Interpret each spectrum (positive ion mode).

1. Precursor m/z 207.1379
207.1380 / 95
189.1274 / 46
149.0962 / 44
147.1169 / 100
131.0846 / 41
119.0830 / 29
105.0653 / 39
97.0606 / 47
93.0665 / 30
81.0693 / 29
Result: Composition C13H19O2+; not identified further. (p = 1.00). Retention time: 662 s.
Fragment ions: m/z 207.1380 C13H19O2+ precursor; m/z 189.1274 C13H17O+; m/z 149.0962 C10H13O+; m/z 147.1169 C11H15+; m/z 131.0846 C10H11+; m/z 81.0693 C6H9+

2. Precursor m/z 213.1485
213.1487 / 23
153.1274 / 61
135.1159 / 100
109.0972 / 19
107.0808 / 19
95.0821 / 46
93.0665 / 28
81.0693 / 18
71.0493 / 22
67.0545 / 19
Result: Composition C12H21O3+; not identified further. (p = 1.00). Retention time: 639 s.
Fragment ions: m/z 213.1487 C12H21O3+ precursor; m/z 153.1274 C10H17O+; m/z 135.1159 C10H15+; m/z 81.0693 C6H9+; m/z 71.0493 C4H7O+; m/z 67.0545 C5H7+

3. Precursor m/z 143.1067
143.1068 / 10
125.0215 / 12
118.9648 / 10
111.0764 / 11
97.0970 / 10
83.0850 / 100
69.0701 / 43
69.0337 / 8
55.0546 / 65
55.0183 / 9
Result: Composition C8H15O2+; not identified further. (p = 1.00). Retention time: 638 s.
Fragment ions: m/z 143.1068 C8H15O2+ precursor; m/z 83.0850 C6H11+; m/z 69.0701 C5H9+; m/z 69.0337 C4H5O+; m/z 55.0546 C4H7+; m/z 55.0183 C3H3O+

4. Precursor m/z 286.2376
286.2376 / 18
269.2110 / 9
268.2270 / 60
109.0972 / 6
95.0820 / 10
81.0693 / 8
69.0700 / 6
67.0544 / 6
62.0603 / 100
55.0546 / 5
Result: Ion C16H32NO3+, likely [M+H]+ of C16H31NO3; structure open. (p = 0.97). Retention time: 645 s.
Fragment ions: m/z 286.2376 C16H32NO3+ precursor; m/z 269.2110 C16H29O3+; m/z 268.2270 C16H30NO2+; m/z 81.0693 C6H9+; m/z 69.0700 C5H9+; m/z 67.0544 C5H7+; m/z 62.0603 C2H8NO+; m/z 55.0546 C4H7+

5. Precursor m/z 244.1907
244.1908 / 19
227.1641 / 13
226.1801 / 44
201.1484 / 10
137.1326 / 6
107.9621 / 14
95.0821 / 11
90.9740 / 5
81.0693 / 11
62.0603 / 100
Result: Ion C13H26NO3+, likely [M+H]+ of C13H25NO3; structure open. (p = 0.93). Retention time: 634 s.
Fragment ions: m/z 244.1908 C13H26NO3+ precursor; m/z 227.1641 C13H23O3+; m/z 226.1801 C13H24NO2+; m/z 201.1484 C11H21O3+; m/z 137.1326 C10H17+; m/z 81.0693 C6H9+; m/z 62.0603 C2H8NO+
Chance of each structure for C13H25NO3 [M+H]+: CC(=O)CCCCCCCCC(=O)NCCO (in silico), p=0.13; other, p=0.87

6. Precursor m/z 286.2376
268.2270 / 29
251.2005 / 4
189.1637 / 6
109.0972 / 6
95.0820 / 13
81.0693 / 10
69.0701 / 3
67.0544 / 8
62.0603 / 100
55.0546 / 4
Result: Ion C16H32NO3+, likely [M+H]+ of C16H31NO3; structure open. (p = 0.97). Retention time: 721 s.
Fragment ions: m/z 268.2270 C16H30NO2+; m/z 251.2005 C16H27O2+; m/z 189.1637 C14H21+; m/z 81.0693 C6H9+; m/z 67.0544 C5H7+; m/z 62.0603 C2H8NO+

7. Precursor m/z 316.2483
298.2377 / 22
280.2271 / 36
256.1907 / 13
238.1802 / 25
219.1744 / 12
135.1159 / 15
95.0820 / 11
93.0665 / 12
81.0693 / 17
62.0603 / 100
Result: Composition C17H34NO4+; not identified further. (p = 1.00). Retention time: 648 s.
Fragment ions: m/z 280.2271 C17H30NO2+; m/z 256.1907 C14H26NO3+; m/z 238.1802 C14H24NO2+; m/z 219.1744 C15H23O+; m/z 135.1159 C10H15+; m/z 81.0693 C6H9+; m/z 62.0603 C2H8NO+

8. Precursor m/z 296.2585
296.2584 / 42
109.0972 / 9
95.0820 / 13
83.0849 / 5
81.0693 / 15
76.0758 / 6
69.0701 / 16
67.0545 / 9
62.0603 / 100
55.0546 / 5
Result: Level 3: NAE 16:2 | C18H33NO2 | [M+H]+. Retention time: 794 s.
Fragment ions: m/z 296.2584 C18H34NO2+ precursor; m/z 83.0849 C6H11+; m/z 81.0693 C6H9+; m/z 76.0758 C3H10NO+; m/z 69.0701 C5H9+; m/z 67.0545 C5H7+; m/z 62.0603 C2H8NO+; m/z 55.0546 C4H7+

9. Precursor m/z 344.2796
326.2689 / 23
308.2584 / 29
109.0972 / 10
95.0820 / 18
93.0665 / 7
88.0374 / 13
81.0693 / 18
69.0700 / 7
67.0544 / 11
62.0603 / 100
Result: Composition C19H38NO4+; not identified further. (p = 1.00). Retention time: 760 s.
Fragment ions: m/z 81.0693 C6H9+; m/z 69.0700 C5H9+; m/z 67.0544 C5H7+; m/z 62.0603 C2H8NO+

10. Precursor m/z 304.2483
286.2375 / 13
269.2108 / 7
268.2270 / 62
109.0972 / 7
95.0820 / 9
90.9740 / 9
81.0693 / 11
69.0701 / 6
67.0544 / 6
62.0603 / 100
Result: Ion C16H34NO4+, likely [M+H]+ of C16H33NO4; structure open. (p = 0.97). Retention time: 658 s.
Fragment ions: m/z 286.2375 C16H32NO3+; m/z 269.2108 C16H29O3+; m/z 268.2270 C16H30NO2+; m/z 81.0693 C6H9+; m/z 69.0701 C5H9+; m/z 67.0544 C5H7+; m/z 62.0603 C2H8NO+

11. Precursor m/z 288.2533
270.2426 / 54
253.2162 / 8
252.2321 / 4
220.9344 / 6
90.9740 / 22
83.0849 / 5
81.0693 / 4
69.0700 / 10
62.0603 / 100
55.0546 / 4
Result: Ion C16H34NO3+, likely [M+H]+ of C16H33NO3; structure open. (p = 1.00). Retention time: 763 s.
Fragment ions: m/z 270.2426 C16H32NO2+; m/z 253.2162 C16H29O2+; m/z 83.0849 C6H11+; m/z 69.0700 C5H9+; m/z 62.0603 C2H8NO+; m/z 55.0546 C4H7+
Chance of each structure for C16H33NO3 [M+H]+: 3-hydroxy-N-(2-hydroxyethyl)tetradecanamide, CCCCCCCCCCCC(O)CC(=O)NCCO (in silico), p=0.11; O=C(CCCCCCCCCCCCCO)NCCO (in silico), p=0.04; other, p=0.85

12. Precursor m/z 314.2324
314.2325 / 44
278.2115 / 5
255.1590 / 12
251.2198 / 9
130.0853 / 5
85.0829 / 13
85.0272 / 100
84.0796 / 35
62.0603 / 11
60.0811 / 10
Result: Lipid: CAR 10:1 (C17H31NO4, [M+H]+). Double-bond position and branching are not determined. Retention time: 700 s.
Fragment ions: m/z 314.2325 C17H32NO4+ precursor; m/z 255.1590 C14H23O4+; m/z 130.0853 C6H12NO2+; m/z 85.0272 C4H5O2+; m/z 84.0796 C5H10N+; m/z 62.0603 C2H8NO+; m/z 60.0811 C3H10N+

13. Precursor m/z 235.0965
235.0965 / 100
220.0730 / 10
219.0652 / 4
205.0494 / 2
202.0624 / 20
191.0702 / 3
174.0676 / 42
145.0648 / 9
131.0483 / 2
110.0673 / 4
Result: Ion C13H15O4+, likely [M+H]+ of C13H14O4; structure open. (p = 0.93). Retention time: 750 s.
Fragment ions: m/z 235.0965 C13H15O4+ precursor; m/z 220.0730 C12H12O4+•; m/z 219.0652 C12H11O4+; m/z 205.0494 C11H9O4+; m/z 202.0624 C12H10O3+•; m/z 191.0702 C11H11O3+; m/z 174.0676 C11H10O2+•; m/z 145.0648 C10H9O+; m/z 131.0483 C9H7O+

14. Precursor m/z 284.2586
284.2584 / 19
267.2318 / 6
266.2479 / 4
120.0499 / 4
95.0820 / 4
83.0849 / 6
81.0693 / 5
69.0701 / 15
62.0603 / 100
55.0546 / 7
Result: [M+H]+ of NAE 15:1, C17H33NO2 (rule-based lipid annotation). Retention time: 786 s.
Fragment ions: m/z 284.2584 C17H34NO2+ precursor; m/z 267.2318 C17H31O2+; m/z 83.0849 C6H11+; m/z 81.0693 C6H9+; m/z 69.0701 C5H9+; m/z 62.0603 C2H8NO+; m/z 55.0546 C4H7+

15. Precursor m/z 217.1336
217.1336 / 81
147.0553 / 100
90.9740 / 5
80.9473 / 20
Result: Ion C13H17N2O+, likely [M+H]+ of C13H16N2O; structure open. (p = 0.91). Retention time: 798 s.
Fragment ions: m/z 217.1336 C13H17N2O+ precursor; m/z 147.0553 C8H7N2O+
Chance of each structure for C13H16N2O [M+H]+: 3-pentylquinazolin-4-one, CCCCCn1cnc2ccccc2c1=O, p=0.09; 1-pentylquinazolin-4-one, CCCCCn1cnc(=O)c2ccccc21, p=0.05; other, p=0.86

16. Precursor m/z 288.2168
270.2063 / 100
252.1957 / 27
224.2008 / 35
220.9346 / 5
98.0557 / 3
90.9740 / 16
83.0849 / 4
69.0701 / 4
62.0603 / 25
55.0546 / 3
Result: Composition C15H30NO4+; not identified further. (p = 1.00). Retention time: 706 s.
Fragment ions: m/z 270.2063 C15H28NO3+; m/z 252.1957 C15H26NO2+; m/z 224.2008 C14H26NO+; m/z 83.0849 C6H11+; m/z 62.0603 C2H8NO+

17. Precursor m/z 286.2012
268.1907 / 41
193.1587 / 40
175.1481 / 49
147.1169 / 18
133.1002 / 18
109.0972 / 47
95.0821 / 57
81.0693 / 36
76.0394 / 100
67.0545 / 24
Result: Composition C15H28NO4+; not identified further. (p = 1.00). Retention time: 694 s.
Fragment ions: m/z 268.1907 C15H26NO3+; m/z 193.1587 C13H21O+; m/z 175.1481 C13H19+; m/z 147.1169 C11H15+; m/z 133.1002 C10H13+; m/z 81.0693 C6H9+; m/z 76.0394 C2H6NO2+; m/z 67.0545 C5H7+

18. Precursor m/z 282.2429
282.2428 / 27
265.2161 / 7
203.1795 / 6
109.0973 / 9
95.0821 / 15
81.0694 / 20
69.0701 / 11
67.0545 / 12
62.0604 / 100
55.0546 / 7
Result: Level 3: NAE 15:2 | C17H31NO2 | [M+H]+. Retention time: 773 s.
Fragment ions: m/z 282.2428 C17H32NO2+ precursor; m/z 265.2161 C17H29O2+; m/z 203.1795 C15H23+; m/z 81.0694 C6H9+; m/z 69.0701 C5H9+; m/z 67.0545 C5H7+; m/z 62.0604 C2H8NO+; m/z 55.0546 C4H7+

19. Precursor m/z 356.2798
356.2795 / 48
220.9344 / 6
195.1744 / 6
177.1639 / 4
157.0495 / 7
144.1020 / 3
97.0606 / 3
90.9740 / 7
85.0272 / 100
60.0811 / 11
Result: CAR 13:1, C20H37NO4, [M+H]+; acylcarnitine by its class-specific fragments. Retention time: 801 s.
Fragment ions: m/z 356.2795 C20H38NO4+ precursor; m/z 195.1744 C13H23O+; m/z 157.0495 C7H9O4+; m/z 85.0272 C4H5O2+; m/z 60.0811 C3H10N+

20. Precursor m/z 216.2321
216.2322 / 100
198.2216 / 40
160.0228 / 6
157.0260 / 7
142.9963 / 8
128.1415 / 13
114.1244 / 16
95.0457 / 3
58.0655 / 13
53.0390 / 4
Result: Ion C13H30NO+, likely [M+H]+ of C13H29NO; structure open. (p = 0.98). Retention time: 646 s.
Fragment ions: m/z 216.2322 C13H30NO+ precursor; m/z 198.2216 C13H28N+; m/z 58.0655 C3H8N+; m/z 53.0390 C4H5+

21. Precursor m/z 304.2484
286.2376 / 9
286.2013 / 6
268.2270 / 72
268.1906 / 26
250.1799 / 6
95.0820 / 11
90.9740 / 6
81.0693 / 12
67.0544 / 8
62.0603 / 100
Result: Ion C16H34NO4+, likely [M+H]+ of C16H33NO4; structure open. (p = 0.96). Retention time: 636 s.
Fragment ions: m/z 286.2376 C16H32NO3+; m/z 268.2270 C16H30NO2+; m/z 81.0693 C6H9+; m/z 67.0544 C5H7+; m/z 62.0603 C2H8NO+

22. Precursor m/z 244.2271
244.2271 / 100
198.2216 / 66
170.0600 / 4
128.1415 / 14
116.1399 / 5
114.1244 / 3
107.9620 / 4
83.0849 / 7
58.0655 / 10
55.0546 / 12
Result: Ion C14H30NO2+, likely [M+H]+ of C14H29NO2; structure open. Likely class: Carboxylic acids and derivatives. (p = 0.98). Retention time: 647 s.
Fragment ions: m/z 244.2271 C14H30NO2+ precursor; m/z 198.2216 C13H28N+; m/z 83.0849 C6H11+; m/z 58.0655 C3H8N+; m/z 55.0546 C4H7+
Chance of each structure for C14H29NO2 [M+H]+: 2-(undecylamino)propanoic acid, CCCCCCCCCCCNC(C)C(=O)O, p=0.06; CCCCCCCCNC(C(=O)O)C(C)CC, p=0.04; other, p=0.90

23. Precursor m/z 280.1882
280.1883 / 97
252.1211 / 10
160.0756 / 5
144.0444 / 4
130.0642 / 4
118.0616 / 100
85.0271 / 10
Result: Ion C14H27NNaO3+, likely [M+Na]+ of C14H27NO3; structure open. This ion alone may not settle the call. (p = 0.91). Retention time: 646 s.
Fragment ions: m/z 280.1883 C14H27NNaO3+ precursor; m/z 118.0616 C6H9NNa+; m/z 85.0271 C4H5O2+

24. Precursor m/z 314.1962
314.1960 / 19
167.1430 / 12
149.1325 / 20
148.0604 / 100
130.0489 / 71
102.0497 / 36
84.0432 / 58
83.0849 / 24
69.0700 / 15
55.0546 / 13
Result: Composition C16H28NO5+; not identified further. Likely class: Carboxylic acids and derivatives. (p = 0.99). Retention time: 791 s.
Fragment ions: m/z 314.1960 C16H28NO5+ precursor; m/z 167.1430 C11H19O+; m/z 149.1325 C11H17+; m/z 148.0604 C5H10NO4+; m/z 130.0489 C5H8NO3+; m/z 84.0432 C4H6NO+; m/z 83.0849 C6H11+; m/z 69.0700 C5H9+; m/z 55.0546 C4H7+

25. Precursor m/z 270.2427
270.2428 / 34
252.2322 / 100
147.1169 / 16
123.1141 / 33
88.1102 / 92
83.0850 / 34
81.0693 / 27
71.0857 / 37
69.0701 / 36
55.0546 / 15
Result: Composition C16H32NO2+; not identified further. (p = 1.00). Retention time: 796 s.
Fragment ions: m/z 270.2428 C16H32NO2+ precursor; m/z 252.2322 C16H30NO+; m/z 147.1169 C11H15+; m/z 83.0850 C6H11+; m/z 81.0693 C6H9+; m/z 71.0857 C5H11+; m/z 69.0701 C5H9+; m/z 55.0546 C4H7+

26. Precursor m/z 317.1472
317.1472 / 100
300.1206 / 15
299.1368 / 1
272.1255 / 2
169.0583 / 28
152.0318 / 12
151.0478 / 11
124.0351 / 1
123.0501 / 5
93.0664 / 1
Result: Ion C15H22N2NaO4+, likely [M+Na]+ of C15H22N2O4; structure open. (p = 0.99). Retention time: 692 s.
Fragment ions: m/z 317.1472 C15H22N2NaO4+ precursor; m/z 272.1255 C14H19NNaO3+; m/z 169.0583 C5H10N2NaO3+; m/z 152.0318 C5H7NNaO3+; m/z 151.0478 C5H8N2NaO2+

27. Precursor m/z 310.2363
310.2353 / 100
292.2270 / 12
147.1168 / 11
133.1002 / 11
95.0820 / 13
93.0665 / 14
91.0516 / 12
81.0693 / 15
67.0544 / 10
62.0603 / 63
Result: Composition C18H32NO3+; not identified further. (p = 0.99). Retention time: 745 s.
Fragment ions: m/z 310.2353 C18H32NO3+ precursor; m/z 292.2270 C18H30NO2+; m/z 147.1168 C11H15+; m/z 133.1002 C10H13+; m/z 81.0693 C6H9+; m/z 67.0544 C5H7+; m/z 62.0603 C2H8NO+

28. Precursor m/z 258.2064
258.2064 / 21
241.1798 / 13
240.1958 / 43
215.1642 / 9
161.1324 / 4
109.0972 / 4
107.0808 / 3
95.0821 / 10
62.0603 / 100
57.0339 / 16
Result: Ion C14H28NO3+, likely [M+H]+ of C14H27NO3; structure open. Likely class: Organonitrogen compounds. (p = 0.97). Retention time: 687 s.
Fragment ions: m/z 258.2064 C14H28NO3+ precursor; m/z 241.1798 C14H25O3+; m/z 240.1958 C14H26NO2+; m/z 215.1642 C12H23O3+; m/z 161.1324 C12H17+; m/z 62.0603 C2H8NO+; m/z 57.0339 C3H5O+
Chance of each structure for C14H27NO3 [M+H]+: CCC(=O)CCCCCCCCC(=O)NCCO (in silico), p=0.15; CC(=O)CCCCCCCCCC(=O)NCCO (in silico), p=0.04; other, p=0.81

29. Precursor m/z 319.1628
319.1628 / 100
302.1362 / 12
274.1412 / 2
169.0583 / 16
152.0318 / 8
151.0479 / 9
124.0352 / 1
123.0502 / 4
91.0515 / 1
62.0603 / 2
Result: Ion C15H24N2NaO4+, likely [M+Na]+ of C15H24N2O4; structure open. (p = 0.99). Retention time: 726 s.
Fragment ions: m/z 319.1628 C15H24N2NaO4+ precursor; m/z 274.1412 C14H21NNaO3+; m/z 169.0583 C5H10N2NaO3+; m/z 152.0318 C5H7NNaO3+; m/z 151.0479 C5H8N2NaO2+; m/z 62.0603 C2H8NO+

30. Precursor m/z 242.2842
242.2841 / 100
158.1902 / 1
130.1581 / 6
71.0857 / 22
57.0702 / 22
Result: Composition C16H36N+; not identified further. (p = 1.00). Retention time: 795 s.
Fragment ions: m/z 242.2841 C16H36N+ precursor; m/z 130.1581 C8H20N+; m/z 71.0857 C5H11+; m/z 57.0702 C4H9+

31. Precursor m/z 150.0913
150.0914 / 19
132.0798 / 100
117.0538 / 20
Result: Ion C9H12NO+, likely [M+H]+ of C9H11NO; structure open. (p = 0.95). Retention time: 707 s.
Fragment ions: m/z 150.0914 C9H12NO+ precursor; m/z 132.0798 C9H10N+

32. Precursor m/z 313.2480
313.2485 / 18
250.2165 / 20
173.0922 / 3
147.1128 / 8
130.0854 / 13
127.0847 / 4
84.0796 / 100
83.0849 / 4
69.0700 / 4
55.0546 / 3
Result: Composition C17H33N2O3+; not identified further. (p = 0.97). Retention time: 701 s.
Fragment ions: m/z 313.2485 C17H33N2O3+ precursor; m/z 250.2165 C16H28NO+; m/z 147.1128 C6H15N2O2+; m/z 130.0854 C6H12NO2+; m/z 84.0796 C5H10N+; m/z 83.0849 C6H11+

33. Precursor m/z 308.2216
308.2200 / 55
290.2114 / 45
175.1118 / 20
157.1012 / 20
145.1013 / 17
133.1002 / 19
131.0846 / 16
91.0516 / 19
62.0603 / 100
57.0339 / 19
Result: Composition C18H30NO3+; not identified further. (p = 1.00). Retention time: 774 s.
Fragment ions: m/z 308.2200 C18H30NO3+ precursor; m/z 175.1118 C12H15O+; m/z 157.1012 C12H13+; m/z 145.1013 C11H13+; m/z 133.1002 C10H13+; m/z 131.0846 C10H11+; m/z 62.0603 C2H8NO+; m/z 57.0339 C3H5O+

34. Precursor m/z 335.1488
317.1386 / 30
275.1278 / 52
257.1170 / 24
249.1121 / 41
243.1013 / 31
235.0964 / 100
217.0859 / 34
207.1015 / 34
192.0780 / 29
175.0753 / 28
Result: Composition C18H23O6+; not identified further. (p = 0.99). Retention time: 727 s.
Fragment ions: m/z 275.1278 C16H19O4+; m/z 257.1170 C16H17O3+; m/z 249.1121 C14H17O4+; m/z 243.1013 C15H15O3+; m/z 235.0964 C13H15O4+; m/z 217.0859 C13H13O3+; m/z 207.1015 C12H15O3+; m/z 192.0780 C11H12O3+•; m/z 175.0753 C11H11O2+

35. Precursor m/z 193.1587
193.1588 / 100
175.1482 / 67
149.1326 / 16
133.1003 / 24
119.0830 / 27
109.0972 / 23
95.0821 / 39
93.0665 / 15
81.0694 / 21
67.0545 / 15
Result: Composition C13H21O+; not identified further. This ion alone may not settle the call. (p = 0.98). Retention time: 769 s.
Fragment ions: m/z 193.1588 C13H21O+ precursor; m/z 175.1482 C13H19+; m/z 149.1326 C11H17+; m/z 133.1003 C10H13+; m/z 81.0694 C6H9+; m/z 67.0545 C5H7+

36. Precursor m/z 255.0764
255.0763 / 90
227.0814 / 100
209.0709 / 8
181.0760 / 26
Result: Ion C14H11N2O3+, likely [M+H]+ of C14H10N2O3; structure open. (p = 0.97). Retention time: 739 s.
Fragment ions: m/z 255.0763 C14H11N2O3+ precursor; m/z 227.0814 C13H11N2O2+; m/z 209.0709 C13H9N2O+; m/z 181.0760 C12H9N2+
Chance of each structure for C14H10N2O3 [M+H]+: 9H-Pyrido(3,4-b)indole-3-carboxylic acid, 1-acetyl-, CC(=O)c1nc(C(=O)O)cc2c1[nH]c1ccccc12, p=0.15; O=C(O)c1cc2c([nH]c3ccccc32)c(C=CO)n1 (in silico), p=0.10; other, p=0.75

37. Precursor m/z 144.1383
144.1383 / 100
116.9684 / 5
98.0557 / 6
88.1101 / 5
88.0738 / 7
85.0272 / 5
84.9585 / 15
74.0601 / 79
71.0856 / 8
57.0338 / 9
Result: Ion C8H18NO+, likely [M+H]+ of C8H17NO; structure open. (p = 0.98). Retention time: 641 s.
Fragment ions: m/z 144.1383 C8H18NO+ precursor; m/z 74.0601 C3H8NO+; m/z 71.0856 C5H11+; m/z 57.0338 C3H5O+
Chance of each structure for C8H17NO [M+H]+: N-pentylpropanamide, CCCCCNC(=O)CC, p=0.10; other, p=0.90

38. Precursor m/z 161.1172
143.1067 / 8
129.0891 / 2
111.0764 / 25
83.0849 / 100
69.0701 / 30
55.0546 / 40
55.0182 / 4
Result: Ion C8H17O3+, likely [M+H]+ of C8H16O3; structure open. (p = 0.97). Retention time: 633 s.
Fragment ions: m/z 143.1067 C8H15O2+; m/z 83.0849 C6H11+; m/z 69.0701 C5H9+; m/z 55.0546 C4H7+; m/z 55.0182 C3H3O+

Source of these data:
Organism: Caenorhabditis elegans
Mass spectrometer: Q Exactive HF
Run details: genotype: cest-33 mutant; method: positive ion mode; material: spent medium (exo-metabolome)
Dataset: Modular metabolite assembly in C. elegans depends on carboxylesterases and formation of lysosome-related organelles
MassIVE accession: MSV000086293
